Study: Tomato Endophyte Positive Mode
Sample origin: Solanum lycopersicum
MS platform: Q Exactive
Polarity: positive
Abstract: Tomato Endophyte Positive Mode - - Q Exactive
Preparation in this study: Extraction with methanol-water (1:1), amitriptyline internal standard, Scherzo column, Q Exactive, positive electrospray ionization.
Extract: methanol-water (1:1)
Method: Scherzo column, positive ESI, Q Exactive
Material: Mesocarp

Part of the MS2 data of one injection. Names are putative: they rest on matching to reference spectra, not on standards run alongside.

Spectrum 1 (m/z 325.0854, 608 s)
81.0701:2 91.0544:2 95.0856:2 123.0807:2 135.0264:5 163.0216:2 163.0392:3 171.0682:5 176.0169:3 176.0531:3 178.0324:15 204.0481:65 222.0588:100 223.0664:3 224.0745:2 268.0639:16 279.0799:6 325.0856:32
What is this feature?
Likely formula C14H16N2O5S ([M+H]+, ion C14H17N2O5S+). Class: Carboxylic acids and derivatives. (p = 0.85).
Assigned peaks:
- m/z 135.0264 C8H7S+
- m/z 178.0324 C9H8NOS+
- m/z 204.0481 C11H10NOS+
- m/z 222.0588 C11H12NO2S+
- m/z 268.0639 C12H14NO4S+ (loss of C2H3NO)
- m/z 279.0799 C13H15N2O3S+ (loss of CH2O2)
- m/z 325.0856 C14H17N2O5S+ precursor

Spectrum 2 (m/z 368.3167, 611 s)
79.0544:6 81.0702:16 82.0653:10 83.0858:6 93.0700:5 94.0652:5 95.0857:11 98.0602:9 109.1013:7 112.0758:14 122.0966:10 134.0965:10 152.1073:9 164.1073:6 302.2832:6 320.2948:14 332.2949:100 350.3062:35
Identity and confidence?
Likely formula C22H41NO3 ([M+H]+, ion C22H42NO3+). (p = 0.72).
Assigned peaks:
- m/z 79.0544 C6H7+
- m/z 81.0702 C6H9+
- m/z 82.0653 C5H8N+
- m/z 83.0858 C6H11+
- m/z 93.0700 C7H9+
- m/z 94.0652 C6H8N+
- m/z 95.0857 C7H11+
- m/z 98.0602 C5H8NO+
- m/z 109.1013 C8H13+
- m/z 112.0758 C6H10NO+
- m/z 122.0966 C8H12N+
- m/z 134.0965 C9H12N+
- m/z 152.1073 C9H14NO+
- m/z 164.1073 C10H14NO+
- m/z 302.2832 C21H36N+ (loss of CH6O3)
- m/z 320.2948 C21H38NO+ (loss of CH4O2)
- m/z 332.2949 C22H38NO+ (loss of 2 H2O)
- m/z 350.3062 C22H40NO2+ (loss of H2O)

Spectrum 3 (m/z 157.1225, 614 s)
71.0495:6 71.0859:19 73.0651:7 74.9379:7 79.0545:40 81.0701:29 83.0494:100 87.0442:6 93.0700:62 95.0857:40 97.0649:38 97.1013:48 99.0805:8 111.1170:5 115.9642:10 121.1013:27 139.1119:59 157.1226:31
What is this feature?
Likely formula C9H16O2 ([M+H]+, ion C9H17O2+). Class: Lactones. (p = 0.98).
Assigned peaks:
- m/z 71.0495 C4H7O+ (loss of C5H10O)
- m/z 71.0859 C5H11+ (loss of C4H6O2)
- m/z 73.0651 C4H9O+ (loss of C5H8O)
- m/z 79.0545 C6H7+ (loss of C3H10O2)
- m/z 81.0701 C6H9+ (loss of C3H8O2)
- m/z 83.0494 C5H7O+ (loss of C4H10O)
- m/z 87.0442 C4H7O2+ (loss of C5H10)
- m/z 93.0700 C7H9+ (loss of C2H8O2)
- m/z 95.0857 C7H11+ (loss of C2H6O2)
- m/z 97.0649 C6H9O+ (loss of C3H8O)
- m/z 97.1013 C7H13+ (loss of C2H4O2)
- m/z 99.0805 C6H11O+ (loss of C3H6O)
- m/z 111.1170 C8H15+ (loss of CH2O2)
- m/z 121.1013 C9H13+ (loss of 2 H2O)
- m/z 139.1119 C9H15O+ (loss of H2O)
- m/z 157.1226 C9H17O2+ precursor
Structure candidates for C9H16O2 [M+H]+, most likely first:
- 0.34 Delta-nonalactone, CCCCC1CCCC(=O)O1
- 0.08 -Nonanolactone, CCCCCC1CCC(=O)O1
- 0.03 4-Oxononanal, CCCCCC(=O)CCC=O
- 0.55 not listed

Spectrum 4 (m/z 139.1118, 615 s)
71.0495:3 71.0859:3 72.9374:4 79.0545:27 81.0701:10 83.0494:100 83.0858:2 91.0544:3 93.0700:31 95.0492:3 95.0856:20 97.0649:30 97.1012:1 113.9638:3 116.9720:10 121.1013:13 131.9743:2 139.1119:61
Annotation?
Composition C9H15O+; not identified further. (p = 1.00).
Assigned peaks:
- m/z 79.0545 C6H7+ (loss of C3H8O)
- m/z 81.0701 C6H9+ (loss of C3H6O)
- m/z 83.0494 C5H7O+ (loss of C4H8)
- m/z 93.0700 C7H9+ (loss of C2H6O)
- m/z 95.0856 C7H11+ (loss of C2H4O)
- m/z 97.0649 C6H9O+ (loss of C3H6)
- m/z 121.1013 C9H13+ (loss of H2O)
- m/z 139.1119 C9H15O+ precursor

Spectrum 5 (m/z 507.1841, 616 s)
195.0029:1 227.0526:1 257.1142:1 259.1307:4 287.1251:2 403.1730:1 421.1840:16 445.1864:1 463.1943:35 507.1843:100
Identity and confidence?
Likely formula C23H32O11 ([M+Na]+, ion C23H32NaO11+). (p = 0.96).
Assigned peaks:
- m/z 259.1307 C14H20NaO3+
- m/z 287.1251 C15H20NaO4+
- m/z 421.1840 C20H30NaO8+ (loss of C3H2O3)
- m/z 463.1943 C22H32NaO9+ (loss of CO2)
- m/z 507.1843 C23H32NaO11+ precursor

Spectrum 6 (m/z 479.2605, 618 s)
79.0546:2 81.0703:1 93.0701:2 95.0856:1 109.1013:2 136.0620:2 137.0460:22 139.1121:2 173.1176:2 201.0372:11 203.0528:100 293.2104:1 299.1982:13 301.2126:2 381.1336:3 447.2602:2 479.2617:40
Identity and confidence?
Likely formula C24H40O8 ([M+Na]+, ion C24H40NaO8+). (p = 0.97).
Assigned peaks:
- m/z 201.0372 C6H10NaO6+
- m/z 203.0528 C6H12NaO6+
- m/z 299.1982 C18H28NaO2+
- m/z 479.2617 C24H40NaO8+ precursor

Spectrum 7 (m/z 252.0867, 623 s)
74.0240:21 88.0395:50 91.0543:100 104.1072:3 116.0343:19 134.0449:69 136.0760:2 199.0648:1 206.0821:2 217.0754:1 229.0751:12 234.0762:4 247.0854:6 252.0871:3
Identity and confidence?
Level 2: Phenylacetylaspartic acid | C12H13NO5 | [M+H]+ | O=C(O)CC(NC(=O)Cc1ccccc1)C(=O)O. Class: Organic acids and derivatives / Carboxylic acids and derivatives.
Assigned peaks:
- m/z 74.0240 C2H4NO2+
- m/z 88.0395 C3H6NO2+
- m/z 91.0543 C7H7+ benzyl/tropylium
- m/z 116.0343 C4H6NO3+
- m/z 134.0449 C4H8NO4+ from *NC(CC(=O)O)C(=O)O
- m/z 136.0760 C8H10NO+ from *NC(=O)Cc1ccccc1
- m/z 206.0821 C11H12NO3+ (loss of CH2O2)
- m/z 234.0762 C12H12NO4+ (loss of H2O)
- m/z 252.0871 C12H14NO5+ precursor

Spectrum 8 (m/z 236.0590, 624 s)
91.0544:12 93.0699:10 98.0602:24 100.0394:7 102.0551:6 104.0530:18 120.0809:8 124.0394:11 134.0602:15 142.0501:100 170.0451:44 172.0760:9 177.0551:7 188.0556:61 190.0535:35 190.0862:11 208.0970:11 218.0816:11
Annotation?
Likely formula C8H13NO5S ([M+H]+, ion C8H14NO5S+). Class: Carboxylic acids and derivatives. (p = 0.97).
Assigned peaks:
- m/z 91.0544 C7H7+
- m/z 93.0699 C7H9+
- m/z 98.0602 C5H8NO+
- m/z 100.0394 C4H6NO2+
- m/z 102.0551 C4H8NO2+
- m/z 104.0530 C4H10NS+
- m/z 120.0809 C8H10N+
- m/z 124.0394 C6H6NO2+
- m/z 134.0602 C8H8NO+
- m/z 142.0501 C6H8NO3+ (loss of C2H6O2S)
- m/z 170.0451 C7H8NO4+ (loss of CH6OS)
- m/z 188.0556 C7H10NO5+ (loss of CH4S)
- m/z 190.0535 C7H12NO3S+ (loss of CH2O2)
Structure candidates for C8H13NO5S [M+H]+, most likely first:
- 0.14 2-[(2-carboxyacetyl)amino]-4-methylsulfanylbutanoic acid, CSCCC(NC(=O)CC(=O)O)C(=O)O (in silico)
- 0.03 CSCC(NC(=O)C(C)C(=O)O)C(=O)O
- 0.83 not listed

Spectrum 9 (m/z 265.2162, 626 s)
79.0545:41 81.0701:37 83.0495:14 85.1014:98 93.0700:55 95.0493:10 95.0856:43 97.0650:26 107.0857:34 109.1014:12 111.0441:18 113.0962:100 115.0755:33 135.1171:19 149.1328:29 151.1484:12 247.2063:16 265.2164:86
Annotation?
Composition C17H29O2+; not identified further. (p = 0.99).
Assigned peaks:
- m/z 79.0545 C6H7+
- m/z 81.0701 C6H9+
- m/z 83.0495 C5H7O+
- m/z 85.1014 C6H13+
- m/z 93.0700 C7H9+
- m/z 95.0493 C6H7O+
- m/z 95.0856 C7H11+
- m/z 97.0650 C6H9O+
- m/z 107.0857 C8H11+
- m/z 109.1014 C8H13+
- m/z 111.0441 C6H7O2+
- m/z 113.0962 C7H13O+
- m/z 115.0755 C6H11O2+
- m/z 135.1171 C10H15+
- m/z 149.1328 C11H17+
- m/z 151.1484 C11H19+
- m/z 247.2063 C17H27O+ (loss of H2O)
- m/z 265.2164 C17H29O2+ precursor

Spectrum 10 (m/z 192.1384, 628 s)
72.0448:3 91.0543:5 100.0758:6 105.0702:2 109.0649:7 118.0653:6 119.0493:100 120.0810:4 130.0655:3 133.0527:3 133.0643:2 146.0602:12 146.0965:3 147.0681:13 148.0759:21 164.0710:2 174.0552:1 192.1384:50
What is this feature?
Level 3: C12H17NO | [M+H]+ | DEET or isomer | CCN(CC)C(=O)c1cccc(C)c1. (Benzene and substituted derivatives).
Assigned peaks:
- m/z 72.0448 C3H6NO+
- m/z 91.0543 C7H7+
- m/z 100.0758 C5H10NO+ (loss of C7H8)
- m/z 105.0702 C8H9+ (loss of C4H9NO)
- m/z 109.0649 C7H9O+ (loss of C5H9N)
- m/z 119.0493 C8H7O+ (loss of C4H11N)
- m/z 133.0643 C9H9O+ (loss of C3H9N)
- m/z 192.1384 C12H18NO+ precursor

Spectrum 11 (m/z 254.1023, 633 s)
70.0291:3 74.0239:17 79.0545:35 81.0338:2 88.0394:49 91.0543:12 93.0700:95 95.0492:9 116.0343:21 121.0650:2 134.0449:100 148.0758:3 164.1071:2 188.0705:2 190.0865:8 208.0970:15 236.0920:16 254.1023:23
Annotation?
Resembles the [M+H]+ spectrum of Phenylacetylaspartic acid (O=C(O)CC(NC(=O)Cc1ccccc1)C(=O)O, m/z 252.0866); the precursor differs by +H2. That gives C12H15NO5 ([M+H]+). Most simply two more hydrogens (a reduced form), position undetermined. The formula is firmer than the structure.
Assigned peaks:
- m/z 70.0291 C3H4NO+
- m/z 74.0239 C2H4NO2+
- m/z 88.0394 C3H6NO2+
- m/z 91.0543 C7H7+
- m/z 93.0700 C7H9+
- m/z 116.0343 C4H6NO3+
- m/z 134.0449 C4H8NO4+
- m/z 148.0758 C9H10NO+
- m/z 208.0970 C11H14NO3+ (loss of CH2O2)
- m/z 236.0920 C12H14NO4+ (loss of H2O)
- m/z 254.1023 C12H16NO5+ precursor

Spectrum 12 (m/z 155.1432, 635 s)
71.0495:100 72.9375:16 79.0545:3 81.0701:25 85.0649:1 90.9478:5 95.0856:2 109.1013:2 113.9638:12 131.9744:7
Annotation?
Likely formula C10H18O ([M+H]+, ion C10H19O+). (p = 0.99).
Assigned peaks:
- m/z 71.0495 C4H7O+ (loss of C6H12)
- m/z 81.0701 C6H9+ (loss of C4H10O)
Structure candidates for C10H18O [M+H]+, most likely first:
- 0.36 dec-3-en-2-one, CCCCCCC=CC(C)=O
- 0.08 dec-2-enal, CCCCCCCC=CC=O
- 0.08 Linalool, C=CC(C)(O)CCC=C(C)C
- 0.48 not listed

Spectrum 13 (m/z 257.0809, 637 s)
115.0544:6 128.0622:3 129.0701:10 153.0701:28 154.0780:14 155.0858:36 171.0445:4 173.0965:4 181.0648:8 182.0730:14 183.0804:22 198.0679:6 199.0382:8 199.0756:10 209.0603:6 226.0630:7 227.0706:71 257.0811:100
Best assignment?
Composition C15H13O4+; not identified further. (p = 0.99).
Assigned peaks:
- m/z 115.0544 C9H7+
- m/z 129.0701 C10H9+
- m/z 153.0701 C12H9+
- m/z 154.0780 C12H10+•
- m/z 155.0858 C12H11+
- m/z 171.0445 C11H7O2+ (loss of C4H6O2)
- m/z 173.0965 C12H13O+ (loss of C3O3)
- m/z 181.0648 C13H9O+ (loss of C2H4O3)
- m/z 182.0730 C13H10O+•
- m/z 183.0804 C13H11O+ (loss of C2H2O3)
- m/z 199.0756 C13H11O2+ (loss of C2H2O2)
- m/z 209.0603 C14H9O2+ (loss of CH4O2)
- m/z 226.0630 C14H10O3+•
- m/z 227.0706 C14H11O3+ (loss of CH2O)
- m/z 257.0811 C15H13O4+ precursor

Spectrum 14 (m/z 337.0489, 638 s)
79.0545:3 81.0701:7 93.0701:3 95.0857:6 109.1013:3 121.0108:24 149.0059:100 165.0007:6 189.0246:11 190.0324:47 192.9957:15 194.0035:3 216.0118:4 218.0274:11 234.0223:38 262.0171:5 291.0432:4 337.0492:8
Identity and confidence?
Likely formula C14H12N2O6S ([M+H]+, ion C14H13N2O6S+). Class: Carboxylic acids and derivatives. (p = 0.98).
Assigned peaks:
- m/z 81.0701 C6H9+
- m/z 121.0108 C7H5S+
- m/z 149.0059 C8H5OS+
- m/z 165.0007 C8H5O2S+
- m/z 189.0246 C10H7NOS+•
- m/z 190.0324 C10H8NOS+
- m/z 192.9957 C9H5O3S+
- m/z 216.0118 C11H6NO2S+
- m/z 218.0274 C11H8NO2S+
- m/z 234.0223 C11H8NO3S+
- m/z 262.0171 C12H8NO4S+ (loss of C2H5NO2)
- m/z 337.0492 C14H13N2O6S+ precursor

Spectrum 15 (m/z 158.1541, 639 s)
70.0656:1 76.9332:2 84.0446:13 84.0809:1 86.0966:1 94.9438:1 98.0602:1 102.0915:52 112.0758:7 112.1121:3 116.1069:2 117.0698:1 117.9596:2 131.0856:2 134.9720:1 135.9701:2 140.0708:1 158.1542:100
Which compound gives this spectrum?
Likely formula C9H19NO ([M+H]+, ion C9H20NO+). (p = 0.95).
Assigned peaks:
- m/z 102.0915 C5H12NO+ (loss of C4H8)
- m/z 112.1121 C7H14N+ (loss of C2H6O)
- m/z 158.1542 C9H20NO+ precursor

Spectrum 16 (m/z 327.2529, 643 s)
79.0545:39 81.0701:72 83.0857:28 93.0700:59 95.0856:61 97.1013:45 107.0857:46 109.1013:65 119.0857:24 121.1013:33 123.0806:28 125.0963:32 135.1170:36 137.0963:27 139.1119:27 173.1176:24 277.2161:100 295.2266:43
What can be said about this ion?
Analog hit: methyl (2E,6E,10R)-10,11-dihydroxy-3,7,11-trimethyldodeca-2,6-dienoate | COC(=O)C=C(C)CCC=C(C)CCC(O)C(C)(C)O | [M+H]+ | delta +42.0470 | +C3H6. Ion C19H35O4+, neutral C19H34O4. The link is tentative.
Assigned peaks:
- m/z 79.0545 C6H7+
- m/z 81.0701 C6H9+
- m/z 83.0857 C6H11+
- m/z 93.0700 C7H9+
- m/z 95.0856 C7H11+
- m/z 97.1013 C7H13+
- m/z 107.0857 C8H11+
- m/z 109.1013 C8H13+
- m/z 119.0857 C9H11+
- m/z 121.1013 C9H13+
- m/z 123.0806 C8H11O+
- m/z 125.0963 C8H13O+
- m/z 135.1170 C10H15+
- m/z 137.0963 C9H13O+
- m/z 277.2161 C18H29O2+ (loss of CH6O2)
- m/z 295.2266 C18H31O3+ (loss of CH4O)

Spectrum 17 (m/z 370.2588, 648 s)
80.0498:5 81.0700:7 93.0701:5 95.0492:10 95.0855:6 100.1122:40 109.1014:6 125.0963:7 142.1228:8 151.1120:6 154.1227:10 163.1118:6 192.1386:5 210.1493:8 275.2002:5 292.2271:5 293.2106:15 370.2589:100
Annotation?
Composition C20H36NO5+; not identified further. (p = 0.98).
Assigned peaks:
- m/z 80.0498 C5H6N+
- m/z 81.0700 C6H9+
- m/z 93.0701 C7H9+
- m/z 95.0492 C6H7O+
- m/z 95.0855 C7H11+
- m/z 100.1122 C6H14N+
- m/z 109.1014 C8H13+
- m/z 125.0963 C8H13O+
- m/z 142.1228 C8H16NO+
- m/z 151.1120 C10H15O+
- m/z 154.1227 C9H16NO+
- m/z 163.1118 C11H15O+
- m/z 192.1386 C12H18NO+
- m/z 210.1493 C12H20NO2+
- m/z 275.2002 C18H27O2+ (loss of C2H9NO3)
- m/z 292.2271 C18H30NO2+ (loss of C2H6O3)
- m/z 293.2106 C18H29O3+ (loss of C2H7NO2)
- m/z 370.2589 C20H36NO5+ precursor

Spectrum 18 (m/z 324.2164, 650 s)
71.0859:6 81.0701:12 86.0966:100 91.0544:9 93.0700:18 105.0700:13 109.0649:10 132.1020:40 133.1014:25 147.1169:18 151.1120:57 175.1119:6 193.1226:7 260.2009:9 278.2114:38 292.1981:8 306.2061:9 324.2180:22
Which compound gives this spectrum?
C18H29NO4, seen as [M+H]+. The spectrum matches JA-L-Ile, O=C1CCC(CC(=O)NC(C(=O)O)C(C)CC)C1CC=CCC (MSI level 2). A positional isomer or stereoisomer could give the same spectrum. Compound class: Organic acids and derivatives / Carboxylic acids and derivatives.
Assigned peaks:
- m/z 81.0701 C6H9+
- m/z 86.0966 C5H12N+
- m/z 91.0544 C7H7+
- m/z 93.0700 C7H9+
- m/z 105.0700 C8H9+
- m/z 109.0649 C7H9O+
- m/z 132.1020 C6H14NO2+
- m/z 133.1014 C10H13+
- m/z 147.1169 C11H15+
- m/z 151.1120 C10H15O+
- m/z 175.1119 C12H15O+
- m/z 193.1226 C12H17O2+
- m/z 260.2009 C17H26NO+ (loss of CH2O2 + H2O)
- m/z 278.2114 C17H28NO2+ (loss of CH2O2)
- m/z 306.2061 C18H28NO3+ (loss of H2O)
- m/z 324.2180 C18H30NO4+ precursor

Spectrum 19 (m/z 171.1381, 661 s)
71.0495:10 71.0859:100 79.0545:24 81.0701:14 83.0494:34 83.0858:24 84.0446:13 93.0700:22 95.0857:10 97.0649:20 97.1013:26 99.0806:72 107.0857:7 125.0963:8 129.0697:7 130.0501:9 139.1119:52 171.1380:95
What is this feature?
Composition C10H19O2+; not identified further. (p = 1.00).
Assigned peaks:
- m/z 71.0495 C4H7O+
- m/z 71.0859 C5H11+
- m/z 79.0545 C6H7+ (loss of C4H12O2)
- m/z 81.0701 C6H9+ (loss of C4H10O2)
- m/z 83.0494 C5H7O+ (loss of C5H12O)
- m/z 83.0858 C6H11+ (loss of C4H8O2)
- m/z 93.0700 C7H9+ (loss of C3H10O2)
- m/z 95.0857 C7H11+ (loss of C3H8O2)
- m/z 97.0649 C6H9O+ (loss of C4H10O)
- m/z 97.1013 C7H13+ (loss of C3H6O2)
- m/z 99.0806 C6H11O+ (loss of C4H8O)
- m/z 107.0857 C8H11+ (loss of C2H8O2)
- m/z 125.0963 C8H13O+ (loss of C2H6O)
- m/z 139.1119 C9H15O+ (loss of CH4O)
- m/z 171.1380 C10H19O2+ precursor

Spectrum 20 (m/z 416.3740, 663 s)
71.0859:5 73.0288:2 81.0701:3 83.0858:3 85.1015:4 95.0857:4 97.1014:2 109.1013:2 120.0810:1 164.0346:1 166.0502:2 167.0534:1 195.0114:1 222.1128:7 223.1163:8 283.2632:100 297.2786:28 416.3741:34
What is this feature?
Composition C24H50NO4+; not identified further. (p = 0.98).
Assigned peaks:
- m/z 71.0859 C5H11+
- m/z 283.2632 C18H35O2+
- m/z 297.2786 C19H37O2+
- m/z 416.3741 C24H50NO4+ precursor

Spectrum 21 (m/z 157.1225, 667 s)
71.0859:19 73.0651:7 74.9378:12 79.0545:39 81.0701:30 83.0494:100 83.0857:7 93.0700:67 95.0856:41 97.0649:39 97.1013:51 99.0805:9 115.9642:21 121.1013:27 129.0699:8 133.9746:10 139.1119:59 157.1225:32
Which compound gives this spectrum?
Composition C9H17O2+; not identified further. Class: Lactones. (p = 1.00).
Assigned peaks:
- m/z 71.0859 C5H11+ (loss of C4H6O2)
- m/z 73.0651 C4H9O+ (loss of C5H8O)
- m/z 79.0545 C6H7+ (loss of C3H10O2)
- m/z 81.0701 C6H9+ (loss of C3H8O2)
- m/z 83.0494 C5H7O+ (loss of C4H10O)
- m/z 83.0857 C6H11+ (loss of C3H6O2)
- m/z 93.0700 C7H9+ (loss of C2H8O2)
- m/z 95.0856 C7H11+ (loss of C2H6O2)
- m/z 97.0649 C6H9O+ (loss of C3H8O)
- m/z 97.1013 C7H13+ (loss of C2H4O2)
- m/z 99.0805 C6H11O+ (loss of C3H6O)
- m/z 121.1013 C9H13+ (loss of 2 H2O)
- m/z 139.1119 C9H15O+ (loss of H2O)
- m/z 157.1225 C9H17O2+ precursor

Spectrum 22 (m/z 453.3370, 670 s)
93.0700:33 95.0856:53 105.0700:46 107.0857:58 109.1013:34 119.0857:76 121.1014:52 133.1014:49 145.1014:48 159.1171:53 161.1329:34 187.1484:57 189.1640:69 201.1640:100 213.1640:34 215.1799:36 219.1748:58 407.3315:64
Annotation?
Composition C30H45O3+; not identified further. Class: Prenol lipids. (p = 1.00).
Assigned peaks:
- m/z 93.0700 C7H9+
- m/z 95.0856 C7H11+
- m/z 105.0700 C8H9+
- m/z 107.0857 C8H11+
- m/z 109.1013 C8H13+
- m/z 119.0857 C9H11+
- m/z 121.1014 C9H13+
- m/z 133.1014 C10H13+
- m/z 145.1014 C11H13+
- m/z 159.1171 C12H15+
- m/z 161.1329 C12H17+
- m/z 187.1484 C14H19+
- m/z 189.1640 C14H21+
- m/z 201.1640 C15H21+
- m/z 213.1640 C16H21+
- m/z 215.1799 C16H23+
- m/z 219.1748 C15H23O+
- m/z 407.3315 C29H43O+ (loss of CH2O2)

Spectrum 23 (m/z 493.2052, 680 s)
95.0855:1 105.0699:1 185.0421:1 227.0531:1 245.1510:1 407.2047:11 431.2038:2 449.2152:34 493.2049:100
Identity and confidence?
Likely formula C23H34O10 ([M+Na]+, ion C23H34NaO10+). (p = 0.97).
Assigned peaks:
- m/z 407.2047 C20H32NaO7+ (loss of C3H2O3)
- m/z 431.2038 C22H32NaO7+ (loss of CH2O3)
- m/z 449.2152 C22H34NaO8+ (loss of CO2)
- m/z 493.2049 C23H34NaO10+ precursor

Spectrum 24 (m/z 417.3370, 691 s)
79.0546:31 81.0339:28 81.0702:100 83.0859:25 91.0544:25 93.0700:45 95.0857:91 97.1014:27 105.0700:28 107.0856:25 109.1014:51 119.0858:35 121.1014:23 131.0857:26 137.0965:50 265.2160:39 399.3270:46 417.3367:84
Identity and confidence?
Composition C27H45O3+; not identified further. (p = 1.00).
Assigned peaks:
- m/z 79.0546 C6H7+
- m/z 81.0339 C5H5O+
- m/z 81.0702 C6H9+
- m/z 83.0859 C6H11+
- m/z 91.0544 C7H7+
- m/z 93.0700 C7H9+
- m/z 95.0857 C7H11+
- m/z 97.1014 C7H13+
- m/z 105.0700 C8H9+
- m/z 107.0856 C8H11+
- m/z 109.1014 C8H13+
- m/z 119.0858 C9H11+
- m/z 121.1014 C9H13+
- m/z 131.0857 C10H11+
- m/z 137.0965 C9H13O+
- m/z 265.2160 C17H29O2+
- m/z 399.3270 C27H43O2+ (loss of H2O)
- m/z 417.3367 C27H45O3+ precursor

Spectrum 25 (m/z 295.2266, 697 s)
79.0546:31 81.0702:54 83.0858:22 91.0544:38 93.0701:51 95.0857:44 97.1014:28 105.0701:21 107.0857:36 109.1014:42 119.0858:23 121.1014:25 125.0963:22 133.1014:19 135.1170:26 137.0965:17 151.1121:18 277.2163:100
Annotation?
[M+H]+ of C18H30O3. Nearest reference: FA 18:3;O; the fit is partial. Compound class: fatty acid.
Assigned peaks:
- m/z 79.0546 C6H7+
- m/z 81.0702 C6H9+
- m/z 83.0858 C6H11+
- m/z 91.0544 C7H7+
- m/z 93.0701 C7H9+
- m/z 95.0857 C7H11+
- m/z 97.1014 C7H13+
- m/z 105.0701 C8H9+
- m/z 107.0857 C8H11+
- m/z 109.1014 C8H13+
- m/z 119.0858 C9H11+
- m/z 121.1014 C9H13+
- m/z 125.0963 C8H13O+
- m/z 133.1014 C10H13+
- m/z 135.1170 C10H15+
- m/z 137.0965 C9H13O+
- m/z 151.1121 C10H15O+
- m/z 277.2163 C18H29O2+ (loss of H2O)

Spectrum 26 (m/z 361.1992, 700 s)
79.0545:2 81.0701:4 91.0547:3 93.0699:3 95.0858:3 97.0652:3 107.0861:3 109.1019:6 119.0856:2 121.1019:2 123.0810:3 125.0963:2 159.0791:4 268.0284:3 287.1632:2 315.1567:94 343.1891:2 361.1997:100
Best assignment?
Likely formula C19H30O5 ([M+Na]+, ion C19H30NaO5+). (p = 0.92).
Assigned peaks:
- m/z 109.1019 C8H13+
- m/z 159.0791 C9H12NaO+
- m/z 315.1567 C17H24NaO4+ (loss of C2H6O)
- m/z 361.1997 C19H30NaO5+ precursor

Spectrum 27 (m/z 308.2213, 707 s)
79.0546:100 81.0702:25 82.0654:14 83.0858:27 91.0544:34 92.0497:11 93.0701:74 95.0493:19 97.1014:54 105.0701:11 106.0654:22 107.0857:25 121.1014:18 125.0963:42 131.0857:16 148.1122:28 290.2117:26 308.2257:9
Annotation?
Composition C18H30NO3+; not identified further. (p = 1.00).
Assigned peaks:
- m/z 79.0546 C6H7+
- m/z 81.0702 C6H9+
- m/z 82.0654 C5H8N+
- m/z 83.0858 C6H11+
- m/z 91.0544 C7H7+
- m/z 92.0497 C6H6N+
- m/z 93.0701 C7H9+
- m/z 95.0493 C6H7O+
- m/z 97.1014 C7H13+
- m/z 105.0701 C8H9+
- m/z 106.0654 C7H8N+
- m/z 107.0857 C8H11+
- m/z 121.1014 C9H13+
- m/z 125.0963 C8H13O+
- m/z 131.0857 C10H11+
- m/z 148.1122 C10H14N+
- m/z 290.2117 C18H28NO2+ (loss of H2O)
- m/z 308.2257 C18H30NO3+ precursor

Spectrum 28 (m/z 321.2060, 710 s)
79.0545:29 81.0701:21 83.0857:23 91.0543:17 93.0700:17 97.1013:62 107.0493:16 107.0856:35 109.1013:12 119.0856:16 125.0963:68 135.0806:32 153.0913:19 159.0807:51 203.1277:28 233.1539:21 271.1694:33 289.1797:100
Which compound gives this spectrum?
Likely formula C19H28O4 ([M+H]+, ion C19H29O4+). (p = 0.95).
Assigned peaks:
- m/z 79.0545 C6H7+
- m/z 81.0701 C6H9+
- m/z 83.0857 C6H11+
- m/z 91.0543 C7H7+
- m/z 93.0700 C7H9+
- m/z 97.1013 C7H13+
- m/z 107.0493 C7H7O+
- m/z 107.0856 C8H11+
- m/z 109.1013 C8H13+
- m/z 119.0856 C9H11+
- m/z 125.0963 C8H13O+
- m/z 135.0806 C9H11O+
- m/z 153.0913 C9H13O2+
- m/z 159.0807 C11H11O+
- m/z 203.1277 C10H19O4+
- m/z 233.1539 C15H21O2+ (loss of C4H8O2)
- m/z 271.1694 C18H23O2+ (loss of CH6O2)
- m/z 289.1797 C18H25O3+ (loss of CH4O)

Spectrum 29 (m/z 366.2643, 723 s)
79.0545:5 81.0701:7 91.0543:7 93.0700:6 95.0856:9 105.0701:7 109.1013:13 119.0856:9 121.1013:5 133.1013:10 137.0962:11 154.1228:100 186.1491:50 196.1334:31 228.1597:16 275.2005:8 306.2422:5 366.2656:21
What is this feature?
Composition C21H36NO4+; not identified further. (p = 0.98).
Assigned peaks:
- m/z 79.0545 C6H7+
- m/z 81.0701 C6H9+
- m/z 91.0543 C7H7+
- m/z 93.0700 C7H9+
- m/z 95.0856 C7H11+
- m/z 105.0701 C8H9+
- m/z 109.1013 C8H13+
- m/z 119.0856 C9H11+
- m/z 121.1013 C9H13+
- m/z 133.1013 C10H13+
- m/z 137.0962 C9H13O+
- m/z 154.1228 C9H16NO+
- m/z 186.1491 C10H20NO2+
- m/z 196.1334 C11H18NO2+
- m/z 228.1597 C12H22NO3+
- m/z 275.2005 C18H27O2+ (loss of C3H9NO2)
- m/z 306.2422 C19H32NO2+ (loss of C2H4O2)
- m/z 366.2656 C21H36NO4+ precursor
